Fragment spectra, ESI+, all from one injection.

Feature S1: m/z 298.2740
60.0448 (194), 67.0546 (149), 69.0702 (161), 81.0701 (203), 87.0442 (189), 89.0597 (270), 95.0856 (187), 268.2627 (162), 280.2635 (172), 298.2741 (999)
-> Ion formula C18H36NO2+; adduct and structure open. Estimated probability 1.00. tR 4.7 min.
Peak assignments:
298.2741 = C18H36NO2+ precursor
280.2635 = C18H34NO+ loss of H2O
268.2627 = C17H34NO+ loss of CH2O
95.0856 = C7H11+
87.0442 = C4H7O2+
81.0701 = C6H9+
69.0702 = C5H9+
67.0546 = C5H7+
60.0448 = C2H6NO+

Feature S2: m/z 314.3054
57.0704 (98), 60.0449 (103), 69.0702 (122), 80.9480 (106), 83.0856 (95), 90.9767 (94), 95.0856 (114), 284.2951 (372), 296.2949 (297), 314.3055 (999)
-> Ion formula C19H40NO2+; adduct and structure open. Estimated probability 0.98. tR 5.2 min.
Possible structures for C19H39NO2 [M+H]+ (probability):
8% N-(hydroxymethyl)octadecanamide, CCCCCCCCCCCCCCCCCC(=O)NCO
92% none of these
Peak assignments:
314.3055 = C19H40NO2+ precursor
296.2949 = C19H38NO+ loss of H2O
284.2951 = C18H38NO+ loss of CH2O
95.0856 = C7H11+
83.0856 = C6H11+
69.0702 = C5H9+
60.0449 = C2H6NO+
57.0704 = C4H9+

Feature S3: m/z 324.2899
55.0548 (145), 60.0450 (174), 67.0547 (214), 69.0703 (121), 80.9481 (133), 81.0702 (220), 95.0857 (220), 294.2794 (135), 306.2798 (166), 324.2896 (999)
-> Ion formula C20H38NO2+; adduct and structure open. Estimated probability 0.99. tR 4.9 min.
Peak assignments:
324.2896 = C20H38NO2+ precursor
306.2798 = C20H36NO+ loss of H2O
294.2794 = C19H36NO+ loss of CH2O
95.0857 = C7H11+
81.0702 = C6H9+
69.0703 = C5H9+
67.0547 = C5H7+
60.0450 = C2H6NO+
55.0548 = C4H7+

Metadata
Source: Mus musculus
Instrument: Q Exactive
Sample: material: feces; treatment: mono-colonized with Parabacteroides merdae
Project: Mono-Colonized GF Reporter Mice
MassIVE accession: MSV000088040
